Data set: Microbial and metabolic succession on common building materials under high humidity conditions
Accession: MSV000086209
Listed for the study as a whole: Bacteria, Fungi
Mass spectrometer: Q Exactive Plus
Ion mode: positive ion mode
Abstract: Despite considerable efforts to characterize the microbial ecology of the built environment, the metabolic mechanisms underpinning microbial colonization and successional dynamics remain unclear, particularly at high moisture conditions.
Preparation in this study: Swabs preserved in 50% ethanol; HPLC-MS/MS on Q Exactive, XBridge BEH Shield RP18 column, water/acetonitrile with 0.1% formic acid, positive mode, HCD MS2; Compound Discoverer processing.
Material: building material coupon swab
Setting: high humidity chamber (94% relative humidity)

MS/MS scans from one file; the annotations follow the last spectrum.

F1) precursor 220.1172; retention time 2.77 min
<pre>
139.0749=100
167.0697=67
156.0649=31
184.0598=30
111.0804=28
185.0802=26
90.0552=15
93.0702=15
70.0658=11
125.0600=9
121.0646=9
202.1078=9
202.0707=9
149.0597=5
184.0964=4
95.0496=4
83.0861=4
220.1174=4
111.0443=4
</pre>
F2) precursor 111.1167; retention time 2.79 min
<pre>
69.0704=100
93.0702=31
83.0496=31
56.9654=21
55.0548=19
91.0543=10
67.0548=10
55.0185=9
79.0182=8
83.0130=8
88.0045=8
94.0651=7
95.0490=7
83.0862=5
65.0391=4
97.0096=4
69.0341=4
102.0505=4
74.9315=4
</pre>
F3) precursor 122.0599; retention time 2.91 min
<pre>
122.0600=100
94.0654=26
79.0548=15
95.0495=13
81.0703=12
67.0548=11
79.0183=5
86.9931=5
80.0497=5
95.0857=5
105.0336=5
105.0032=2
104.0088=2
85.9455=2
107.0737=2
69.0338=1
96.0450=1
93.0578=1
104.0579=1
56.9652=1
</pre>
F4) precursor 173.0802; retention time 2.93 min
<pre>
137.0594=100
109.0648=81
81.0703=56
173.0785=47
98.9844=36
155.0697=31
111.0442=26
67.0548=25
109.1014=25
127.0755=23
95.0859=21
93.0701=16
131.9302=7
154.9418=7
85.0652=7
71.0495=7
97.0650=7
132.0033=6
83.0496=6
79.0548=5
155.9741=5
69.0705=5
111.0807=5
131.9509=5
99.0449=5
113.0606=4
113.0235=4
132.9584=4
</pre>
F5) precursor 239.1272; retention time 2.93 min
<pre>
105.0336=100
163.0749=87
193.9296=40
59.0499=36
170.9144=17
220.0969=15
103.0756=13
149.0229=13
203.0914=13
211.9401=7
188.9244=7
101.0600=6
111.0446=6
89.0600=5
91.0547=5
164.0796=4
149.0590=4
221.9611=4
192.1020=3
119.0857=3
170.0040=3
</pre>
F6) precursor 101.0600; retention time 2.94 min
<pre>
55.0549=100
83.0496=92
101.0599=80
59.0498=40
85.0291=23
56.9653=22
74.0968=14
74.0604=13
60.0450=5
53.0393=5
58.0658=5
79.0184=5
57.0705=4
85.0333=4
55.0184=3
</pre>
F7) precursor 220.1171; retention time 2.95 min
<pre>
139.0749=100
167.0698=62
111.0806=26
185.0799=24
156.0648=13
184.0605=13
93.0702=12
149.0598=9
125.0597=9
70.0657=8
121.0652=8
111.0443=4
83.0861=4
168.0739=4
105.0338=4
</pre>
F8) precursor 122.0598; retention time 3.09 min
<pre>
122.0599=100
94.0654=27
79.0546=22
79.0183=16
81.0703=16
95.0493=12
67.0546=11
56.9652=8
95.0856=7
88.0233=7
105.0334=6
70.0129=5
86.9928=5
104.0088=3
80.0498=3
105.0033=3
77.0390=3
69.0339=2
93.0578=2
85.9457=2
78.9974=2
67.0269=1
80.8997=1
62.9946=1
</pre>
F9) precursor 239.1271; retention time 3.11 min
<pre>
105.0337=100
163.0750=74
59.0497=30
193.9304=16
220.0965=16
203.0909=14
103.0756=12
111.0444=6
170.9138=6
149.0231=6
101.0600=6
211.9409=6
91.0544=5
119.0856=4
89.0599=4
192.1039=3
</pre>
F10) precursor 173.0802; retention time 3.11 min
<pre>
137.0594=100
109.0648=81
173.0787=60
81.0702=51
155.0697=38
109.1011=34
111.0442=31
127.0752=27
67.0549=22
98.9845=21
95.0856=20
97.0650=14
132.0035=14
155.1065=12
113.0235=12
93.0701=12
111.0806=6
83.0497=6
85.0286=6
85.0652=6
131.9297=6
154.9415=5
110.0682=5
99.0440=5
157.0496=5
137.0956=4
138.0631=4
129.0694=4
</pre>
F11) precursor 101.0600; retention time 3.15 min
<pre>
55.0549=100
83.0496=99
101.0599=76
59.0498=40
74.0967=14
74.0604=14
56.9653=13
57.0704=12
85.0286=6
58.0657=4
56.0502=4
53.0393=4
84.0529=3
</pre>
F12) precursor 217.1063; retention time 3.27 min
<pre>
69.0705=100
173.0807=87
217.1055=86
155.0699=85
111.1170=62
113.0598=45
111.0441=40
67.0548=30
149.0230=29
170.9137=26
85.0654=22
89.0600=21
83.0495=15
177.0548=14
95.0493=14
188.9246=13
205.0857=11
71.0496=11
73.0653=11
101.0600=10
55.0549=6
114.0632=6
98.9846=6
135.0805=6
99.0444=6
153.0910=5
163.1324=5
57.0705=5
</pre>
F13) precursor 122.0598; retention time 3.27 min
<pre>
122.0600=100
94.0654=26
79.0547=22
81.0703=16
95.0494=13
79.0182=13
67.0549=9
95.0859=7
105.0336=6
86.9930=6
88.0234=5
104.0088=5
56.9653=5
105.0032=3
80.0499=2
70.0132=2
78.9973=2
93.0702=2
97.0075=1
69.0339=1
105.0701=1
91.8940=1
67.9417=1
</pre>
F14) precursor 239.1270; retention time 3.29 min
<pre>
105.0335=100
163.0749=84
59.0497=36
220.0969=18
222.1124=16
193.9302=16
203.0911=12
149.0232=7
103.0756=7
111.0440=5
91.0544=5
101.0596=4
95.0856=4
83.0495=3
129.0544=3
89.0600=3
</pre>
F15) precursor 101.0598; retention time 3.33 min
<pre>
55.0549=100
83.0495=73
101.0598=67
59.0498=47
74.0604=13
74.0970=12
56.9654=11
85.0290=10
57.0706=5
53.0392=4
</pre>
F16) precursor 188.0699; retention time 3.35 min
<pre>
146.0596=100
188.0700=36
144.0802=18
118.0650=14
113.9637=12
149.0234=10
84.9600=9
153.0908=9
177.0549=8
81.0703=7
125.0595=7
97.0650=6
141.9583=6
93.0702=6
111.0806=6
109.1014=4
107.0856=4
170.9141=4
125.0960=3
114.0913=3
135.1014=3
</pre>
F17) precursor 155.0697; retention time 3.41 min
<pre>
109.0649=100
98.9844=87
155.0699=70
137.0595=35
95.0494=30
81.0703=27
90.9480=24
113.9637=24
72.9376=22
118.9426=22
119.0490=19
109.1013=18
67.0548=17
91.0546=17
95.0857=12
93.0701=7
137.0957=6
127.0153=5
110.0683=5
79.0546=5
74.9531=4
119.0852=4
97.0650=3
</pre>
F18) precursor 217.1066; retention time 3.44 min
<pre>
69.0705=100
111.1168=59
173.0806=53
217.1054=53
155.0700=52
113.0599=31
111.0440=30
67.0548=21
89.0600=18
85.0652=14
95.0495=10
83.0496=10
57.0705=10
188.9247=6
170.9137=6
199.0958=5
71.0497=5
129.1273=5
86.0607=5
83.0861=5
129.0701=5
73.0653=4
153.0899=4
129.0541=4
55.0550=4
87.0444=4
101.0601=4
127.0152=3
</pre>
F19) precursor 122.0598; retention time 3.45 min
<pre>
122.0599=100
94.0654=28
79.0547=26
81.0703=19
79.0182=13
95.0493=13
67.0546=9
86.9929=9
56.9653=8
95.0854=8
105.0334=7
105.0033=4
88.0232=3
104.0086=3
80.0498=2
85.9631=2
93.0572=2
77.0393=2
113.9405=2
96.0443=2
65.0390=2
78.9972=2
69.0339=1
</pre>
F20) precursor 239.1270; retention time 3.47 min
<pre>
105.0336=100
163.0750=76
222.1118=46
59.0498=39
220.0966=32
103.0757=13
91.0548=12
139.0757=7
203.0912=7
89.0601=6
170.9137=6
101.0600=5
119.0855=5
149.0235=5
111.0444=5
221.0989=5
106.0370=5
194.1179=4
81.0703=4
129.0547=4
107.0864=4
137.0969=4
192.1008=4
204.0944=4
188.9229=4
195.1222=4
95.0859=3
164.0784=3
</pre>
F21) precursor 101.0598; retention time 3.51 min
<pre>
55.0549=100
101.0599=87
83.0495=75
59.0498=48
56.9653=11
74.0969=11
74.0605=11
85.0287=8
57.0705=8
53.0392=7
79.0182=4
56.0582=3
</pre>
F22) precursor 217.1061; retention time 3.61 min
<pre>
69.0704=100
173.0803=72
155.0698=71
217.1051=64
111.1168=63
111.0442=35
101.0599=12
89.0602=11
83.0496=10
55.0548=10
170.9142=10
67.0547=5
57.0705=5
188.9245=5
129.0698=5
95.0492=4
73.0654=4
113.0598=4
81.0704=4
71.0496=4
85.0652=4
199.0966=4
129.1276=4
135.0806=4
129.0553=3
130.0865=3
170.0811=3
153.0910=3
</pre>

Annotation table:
F1 (220.1172): Composition C9H18NO5+; not identified further. (p = 1.00).
Peak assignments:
  m/z 220.1174 C9H18NO5+ (precursor)
  m/z 202.1078 C9H16NO4+ (H2O lost)
  m/z 185.0802 C9H13O4+ (H2O + NH3 lost)
  m/z 184.0964 C9H14NO3+ (2 H2O lost)
  m/z 167.0697 C9H11O3+ (2 H2O + NH3 lost)
  m/z 156.0649 C7H10NO3+ (C2H8O2 lost)
  m/z 149.0597 C9H9O2+ (H9NO3 lost)
  m/z 139.0749 C8H11O2+ (CH7NO3 lost)
  m/z 125.0600 C7H9O2+ (C2H9NO3 lost)
  m/z 121.0646 C8H9O+ (CH9NO4 lost)
  m/z 111.0804 C7H11O+ (C2H7NO4 lost)
  m/z 95.0496 C6H7O+ (C3H11NO4 lost)
  m/z 93.0702 C7H9+ (C2H9NO5 lost)
  m/z 83.0861 C6H11+ (C3H7NO5 lost)
F2 (111.1167): Composition C8H15+; not identified further. (p = 1.00).
Peak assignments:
  m/z 83.0862 C6H11+ (C2H4 lost)
  m/z 69.0704 C5H9+ (C3H6 lost)
  m/z 67.0548 C5H7+ (C3H8 lost)
  m/z 55.0548 C4H7+ (C4H8 lost)
F3 (122.0599): Composition C7H8NO+; not identified further. (p = 1.00).
Peak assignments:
  m/z 122.0600 C7H8NO+ (precursor)
  m/z 105.0336 C7H5O+ (NH3 lost)
  m/z 96.0450 C5H6NO+ (C2H2 lost)
  m/z 95.0495 C6H7O+ (HCN lost)
  m/z 94.0654 C6H8N+ (CO lost)
  m/z 80.0497 C5H6N+ (C2H2O lost)
  m/z 79.0548 C6H7+ (HNCO lost)
  m/z 79.0183 C5H3O+ (C2H5N lost)
  m/z 69.0338 C4H5O+ (C3H3N lost)
  m/z 67.0548 C5H7+ (C2HNO lost)
F4 (173.0802): Ion formula probably C8H13O4+. (p = 0.69).
Peak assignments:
  m/z 155.0697 C8H11O3+ (H2O lost)
  m/z 137.0594 C8H9O2+ (2 H2O lost)
  m/z 127.0755 C7H11O2+ (CH2O2 lost)
  m/z 113.0606 C6H9O2+ (C2H4O2 lost)
  m/z 113.0235 C5H5O3+ (C3H8O lost)
  m/z 111.0807 C7H11O+ (CH2O3 lost)
  m/z 111.0442 C6H7O2+ (C2H6O2 lost)
  m/z 109.0648 C7H9O+ (CH2O2 + H2O lost)
  m/z 99.0449 C5H7O2+ (C3H6O2 lost)
  m/z 97.0650 C6H9O+ (C2H4O3 lost)
  m/z 95.0859 C7H11+ (CH2O4 lost)
  m/z 93.0701 C7H9+ (CH4O4 lost)
  m/z 85.0652 C5H9O+ (C3H4O3 lost)
  m/z 83.0496 C5H7O+ (C3H6O3 lost)
  m/z 81.0703 C6H9+ (C2H4O4 lost)
  m/z 79.0548 C6H7+ (C2H6O4 lost)
  m/z 71.0495 C4H7O+ (C4H6O3 lost)
  m/z 69.0705 C5H9+ (C3H4O4 lost)
  m/z 67.0548 C5H7+ (C3H6O4 lost)
F5 (239.1272): C13H19O4+; most likely C13H18O4 as [M+H]+. No structure assigned. (p = 0.95).
Peak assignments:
  m/z 163.0749 C10H11O2+ (C3H8O2 lost)
  m/z 111.0446 C6H7O2+ (C7H12O2 lost)
  m/z 105.0336 C7H5O+ (C6H14O3 lost)
  m/z 103.0756 C5H11O2+ (C8H8O2 lost)
  m/z 101.0600 C5H9O2+ (C8H10O2 lost)
  m/z 91.0547 C7H7+ (C6H12O4 lost)
  m/z 89.0600 C4H9O2+ (C9H10O2 lost)
  m/z 59.0499 C3H7O+ (C10H12O3 lost)
Candidates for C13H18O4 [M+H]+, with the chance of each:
  2-[2-(2-methoxyethoxy)ethoxy]-1-phenylethanone, COCCOCCOCC(=O)c1ccccc1, p=0.14
  1-(2-hydroxypropoxy)propan-2-yl benzoate, CC(O)COCC(C)OC(=O)c1ccccc1, p=0.09
  none of these, p=0.77
F6 (101.0600): C5H9O2+; most likely C5H8O2 as [M+H]+. No structure assigned. (p = 0.99).
Peak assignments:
  m/z 101.0599 C5H9O2+ (precursor)
  m/z 85.0291 C4H5O2+ (CH4 lost)
  m/z 83.0496 C5H7O+ (H2O lost)
  m/z 59.0498 C3H7O+ (C2H2O lost)
  m/z 57.0705 C4H9+ (CO2 lost)
  m/z 55.0549 C4H7+ (CH2O2 lost)
  m/z 53.0393 C4H5+ (CH4O2 lost)
Candidates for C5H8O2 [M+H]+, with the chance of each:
  Acetylacetone, CC(=O)CC(C)=O, p=0.35
  4-Oxopentanal, CC(=O)CCC=O, p=0.10
  Glutaraldehyde, O=CCCCC=O, p=0.09
  none of these, p=0.46
F7 (220.1171): Composition C9H18NO5+; not identified further.
Peak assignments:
  m/z 185.0799 C9H13O4+ (H2O + NH3 lost)
  m/z 167.0698 C9H11O3+ (2 H2O + NH3 lost)
  m/z 156.0648 C7H10NO3+ (C2H8O2 lost)
  m/z 149.0598 C9H9O2+ (H9NO3 lost)
  m/z 139.0749 C8H11O2+ (CH7NO3 lost)
  m/z 125.0597 C7H9O2+ (C2H9NO3 lost)
  m/z 121.0652 C8H9O+ (CH9NO4 lost)
  m/z 111.0806 C7H11O+ (C2H7NO4 lost)
  m/z 111.0443 C6H7O2+ (C3H11NO3 lost)
  m/z 93.0702 C7H9+ (C2H9NO5 lost)
  m/z 83.0861 C6H11+ (C3H7NO5 lost)
F8 (122.0598): Composition C7H8NO+; not identified further. (p = 1.00).
Peak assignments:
  m/z 122.0599 C7H8NO+ (precursor)
  m/z 105.0334 C7H5O+ (NH3 lost)
  m/z 95.0493 C6H7O+ (HCN lost)
  m/z 94.0654 C6H8N+ (CO lost)
  m/z 80.0498 C5H6N+ (C2H2O lost)
  m/z 79.0546 C6H7+ (HNCO lost)
  m/z 79.0183 C5H3O+ (C2H5N lost)
  m/z 77.0390 C6H5+ (CH3NO lost)
  m/z 69.0339 C4H5O+ (C3H3N lost)
  m/z 67.0546 C5H7+ (C2HNO lost)
Candidates, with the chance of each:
  Benzamide, NC(=O)c1ccccc1 as [M+H]+, p=0.17
  Gabaculine, NC1C=CC=C(C(=O)O)C1 as [M+H-H2O]+, p=0.07
  NC=C1C=CC=CC1=O as [M+H]+, p=0.03
  6-aminocyclohexa-1,3-diene-1-carboxylic acid, NC1CC=CC=C1C(=O)O as [M+H-H2O]+, p=0.03
  none of these, p=0.70
F9 (239.1271): C13H19O4+; most likely C13H18O4 as [M+H]+. No structure assigned.
Peak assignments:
  m/z 163.0750 C10H11O2+ (C3H8O2 lost)
  m/z 119.0856 C9H11+ (C4H8O4 lost)
  m/z 111.0444 C6H7O2+ (C7H12O2 lost)
  m/z 105.0337 C7H5O+ (C6H14O3 lost)
  m/z 103.0756 C5H11O2+ (C8H8O2 lost)
  m/z 101.0600 C5H9O2+ (C8H10O2 lost)
  m/z 91.0544 C7H7+ (C6H12O4 lost)
  m/z 59.0497 C3H7O+ (C10H12O3 lost)
Candidates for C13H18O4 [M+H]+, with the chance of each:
  2-[2-(2-methoxyethoxy)ethoxy]-1-phenylethanone, COCCOCCOCC(=O)c1ccccc1, p=0.14
  1-(2-hydroxypropoxy)propan-2-yl benzoate, CC(O)COCC(C)OC(=O)c1ccccc1, p=0.09
  none of these, p=0.77
F10 (173.0802): Unassigned.
F11 (101.0600): C5H9O2+; most likely C5H8O2 as [M+H]+. No structure assigned.
Peak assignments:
  m/z 101.0599 C5H9O2+ (precursor)
  m/z 85.0286 C4H5O2+ (CH4 lost)
  m/z 83.0496 C5H7O+ (H2O lost)
  m/z 59.0498 C3H7O+ (C2H2O lost)
  m/z 57.0704 C4H9+ (CO2 lost)
  m/z 55.0549 C4H7+ (CH2O2 lost)
Candidates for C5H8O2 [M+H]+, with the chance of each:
  Acetylacetone, CC(=O)CC(C)=O, p=0.35
  4-Oxopentanal, CC(=O)CCC=O, p=0.10
  Glutaraldehyde, O=CCCCC=O, p=0.09
  none of these, p=0.46
F12 (217.1063): C10H17O5+; most likely C10H16O5 as [M+H]+. No structure assigned.
Peak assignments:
  m/z 217.1055 C10H17O5+ (precursor)
  m/z 173.0807 C8H13O4+ (C2H4O lost)
  m/z 155.0699 C8H11O3+ (C2H6O2 lost)
  m/z 153.0910 C9H13O2+ (CH2O2 + H2O lost)
  m/z 135.0805 C9H11O+ (CH6O4 lost)
  m/z 113.0598 C6H9O2+ (C4H8O3 lost)
  m/z 111.1170 C8H15+ (C2H2O5 lost)
  m/z 111.0441 C6H7O2+ (C4H10O3 lost)
  m/z 101.0600 C5H9O2+ (C5H8O3 lost)
  m/z 99.0444 C5H7O2+ (C5H10O3 lost)
  m/z 95.0493 C6H7O+ (C4H10O4 lost)
  m/z 89.0600 C4H9O2+ (C6H8O3 lost)
  m/z 85.0654 C5H9O+ (C5H8O4 lost)
  m/z 83.0495 C5H7O+ (C5H10O4 lost)
  m/z 73.0653 C4H9O+ (C6H8O4 lost)
  m/z 71.0496 C4H7O+ (C6H10O4 lost)
  m/z 69.0705 C5H9+ (C5H8O5 lost)
  m/z 67.0548 C5H7+ (C5H10O5 lost)
  m/z 57.0705 C4H9+ (C6H8O5 lost)
  m/z 55.0549 C4H7+ (C6H10O5 lost)
Candidates, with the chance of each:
  Lactone G (AA-DEG), O=C1CCCCC(=O)OCCOCCO1 as [M+H]+, p=0.30
  bis(2-hydroxyethyl) hexanedioate, O=C(CCCCC(=O)OCCO)OCCO as [M+H-H2O]+, p=0.10
  6-[2-(2-hydroxyethoxy)ethoxy]-6-oxohexanoic acid, O=C(O)CCCCC(=O)OCCOCCO as [M+H-H2O]+, p=0.03
  none of these, p=0.57
F13 (122.0598): Composition C7H8NO+; not identified further.
Peak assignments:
  m/z 122.0600 C7H8NO+ (precursor)
  m/z 105.0336 C7H5O+ (NH3 lost)
  m/z 95.0494 C6H7O+ (HCN lost)
  m/z 94.0654 C6H8N+ (CO lost)
  m/z 80.0499 C5H6N+ (C2H2O lost)
  m/z 79.0547 C6H7+ (HNCO lost)
  m/z 79.0182 C5H3O+ (C2H5N lost)
  m/z 69.0339 C4H5O+ (C3H3N lost)
  m/z 67.0549 C5H7+ (C2HNO lost)
Candidates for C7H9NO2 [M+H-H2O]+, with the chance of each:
  Gabaculine, NC1C=CC=C(C(=O)O)C1, p=0.22
  4-[amino(hydroxy)methyl]phenol, NC(O)c1ccc(O)cc1, p=0.06
  3,4-Dihydroxybenzylamine, NCc1ccc(O)c(O)c1, p=0.03
  none of these, p=0.69
F14 (239.1270): C13H19O4+; most likely C13H18O4 as [M+H]+. No structure assigned. (p = 0.96).
Peak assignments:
  m/z 163.0749 C10H11O2+ (C3H8O2 lost)
  m/z 111.0440 C6H7O2+ (C7H12O2 lost)
  m/z 105.0335 C7H5O+ (C6H14O3 lost)
  m/z 103.0756 C5H11O2+ (C8H8O2 lost)
  m/z 101.0596 C5H9O2+ (C8H10O2 lost)
  m/z 95.0856 C7H11+ (C6H8O4 lost)
  m/z 91.0544 C7H7+ (C6H12O4 lost)
  m/z 59.0497 C3H7O+ (C10H12O3 lost)
Candidates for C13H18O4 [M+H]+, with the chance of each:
  2-[2-(2-methoxyethoxy)ethoxy]-1-phenylethanone, COCCOCCOCC(=O)c1ccccc1, p=0.14
  1-(2-hydroxypropoxy)propan-2-yl benzoate, CC(O)COCC(C)OC(=O)c1ccccc1, p=0.09
  none of these, p=0.77
F15 (101.0598): Composition C5H9O2+; not identified further. Possibly formed in the source.
Peak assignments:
  m/z 101.0598 C5H9O2+ (precursor)
  m/z 85.0290 C4H5O2+ (CH4 lost)
  m/z 83.0495 C5H7O+ (H2O lost)
  m/z 59.0498 C3H7O+ (C2H2O lost)
  m/z 57.0706 C4H9+ (CO2 lost)
  m/z 55.0549 C4H7+ (CH2O2 lost)
  m/z 53.0392 C4H5+ (CH4O2 lost)
F16 (188.0699): Composition C11H10NO2+; not identified further. (p = 1.00).
Peak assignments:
  m/z 188.0700 C11H10NO2+ (precursor)
  m/z 146.0596 C9H8NO+ (C2H2O lost)
  m/z 144.0802 C10H10N+ (CO2 lost)
  m/z 118.0650 C8H8N+ (C3H2O2 lost)
F17 (155.0697): Composition C8H11O3+; not identified further. (p = 0.99).
Peak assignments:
  m/z 155.0699 C8H11O3+ (precursor)
  m/z 137.0595 C8H9O2+ (H2O lost)
  m/z 119.0490 C8H7O+ (2 H2O lost)
  m/z 109.0649 C7H9O+ (CH2O2 lost)
  m/z 95.0494 C6H7O+ (C2H4O2 lost)
  m/z 93.0701 C7H9+ (CH2O3 lost)
  m/z 91.0546 C7H7+ (CH2O2 + H2O lost)
  m/z 81.0703 C6H9+ (C2H2O3 lost)
  m/z 79.0546 C6H7+ (C2H4O3 lost)
  m/z 67.0548 C5H7+ (C3H4O3 lost)
F18 (217.1066): Composition C10H17O5+; not identified further. (p = 0.93).
Peak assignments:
  m/z 217.1054 C10H17O5+ (precursor)
  m/z 199.0958 C10H15O4+ (H2O lost)
  m/z 173.0806 C8H13O4+ (C2H4O lost)
  m/z 155.0700 C8H11O3+ (C2H6O2 lost)
  m/z 153.0899 C9H13O2+ (CH2O2 + H2O lost)
  m/z 129.1273 C8H17O+ (C2O4 lost)
  m/z 129.0541 C6H9O3+ (C4H8O2 lost)
  m/z 113.0599 C6H9O2+ (C4H8O3 lost)
  m/z 111.1168 C8H15+ (C2H2O5 lost)
  m/z 111.0440 C6H7O2+ (C4H10O3 lost)
  m/z 95.0495 C6H7O+ (C4H10O4 lost)
  m/z 89.0600 C4H9O2+ (C6H8O3 lost)
  m/z 85.0652 C5H9O+ (C5H8O4 lost)
  m/z 83.0861 C6H11+ (C4H6O5 lost)
  m/z 83.0496 C5H7O+ (C5H10O4 lost)
  m/z 73.0653 C4H9O+ (C6H8O4 lost)
  m/z 71.0497 C4H7O+ (C6H10O4 lost)
  m/z 69.0705 C5H9+ (C5H8O5 lost)
  m/z 67.0548 C5H7+ (C5H10O5 lost)
  m/z 57.0705 C4H9+ (C6H8O5 lost)
  m/z 55.0550 C4H7+ (C6H10O5 lost)
F19 (122.0598): Composition C7H8NO+; not identified further.
Peak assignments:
  m/z 122.0599 C7H8NO+ (precursor)
  m/z 105.0334 C7H5O+ (NH3 lost)
  m/z 96.0443 C5H6NO+ (C2H2 lost)
  m/z 95.0493 C6H7O+ (HCN lost)
  m/z 94.0654 C6H8N+ (CO lost)
  m/z 80.0498 C5H6N+ (C2H2O lost)
  m/z 79.0547 C6H7+ (HNCO lost)
  m/z 79.0182 C5H3O+ (C2H5N lost)
  m/z 77.0393 C6H5+ (CH3NO lost)
  m/z 69.0339 C4H5O+ (C3H3N lost)
  m/z 67.0546 C5H7+ (C2HNO lost)
  m/z 65.0390 C5H5+ (C2H3NO lost)
Candidates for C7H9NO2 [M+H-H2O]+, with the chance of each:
  Gabaculine, NC1C=CC=C(C(=O)O)C1, p=0.22
  4-[amino(hydroxy)methyl]phenol, NC(O)c1ccc(O)cc1, p=0.06
  3,4-Dihydroxybenzylamine, NCc1ccc(O)c(O)c1, p=0.03
  none of these, p=0.69
F20 (239.1270): C13H19O4+; most likely C13H18O4 as [M+H]+. No structure assigned.
Peak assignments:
  m/z 163.0750 C10H11O2+ (C3H8O2 lost)
  m/z 139.0757 C8H11O2+ (C5H8O2 lost)
  m/z 129.0547 C6H9O3+ (C7H10O lost)
  m/z 119.0855 C9H11+ (C4H8O4 lost)
  m/z 111.0444 C6H7O2+ (C7H12O2 lost)
  m/z 105.0336 C7H5O+ (C6H14O3 lost)
  m/z 103.0757 C5H11O2+ (C8H8O2 lost)
  m/z 101.0600 C5H9O2+ (C8H10O2 lost)
  m/z 91.0548 C7H7+ (C6H12O4 lost)
  m/z 89.0601 C4H9O2+ (C9H10O2 lost)
  m/z 81.0703 C6H9+ (C7H10O4 lost)
  m/z 59.0498 C3H7O+ (C10H12O3 lost)
Candidates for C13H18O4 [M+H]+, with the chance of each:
  2-[2-(2-methoxyethoxy)ethoxy]-1-phenylethanone, COCCOCCOCC(=O)c1ccccc1, p=0.14
  1-(2-hydroxypropoxy)propan-2-yl benzoate, CC(O)COCC(C)OC(=O)c1ccccc1, p=0.09
  none of these, p=0.77
F21 (101.0598): C5H9O2+; most likely C5H8O2 as [M+H]+. No structure assigned. (p = 0.99).
Peak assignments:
  m/z 101.0599 C5H9O2+ (precursor)
  m/z 85.0287 C4H5O2+ (CH4 lost)
  m/z 83.0495 C5H7O+ (H2O lost)
  m/z 59.0498 C3H7O+ (C2H2O lost)
  m/z 57.0705 C4H9+ (CO2 lost)
  m/z 55.0549 C4H7+ (CH2O2 lost)
  m/z 53.0392 C4H5+ (CH4O2 lost)
Candidates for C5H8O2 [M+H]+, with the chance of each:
  Acetylacetone, CC(=O)CC(C)=O, p=0.19
  4-Oxopentanal, CC(=O)CCC=O, p=0.10
  Glutaraldehyde, O=CCCCC=O, p=0.09
  none of these, p=0.62
F22 (217.1061): No confident match or formula.
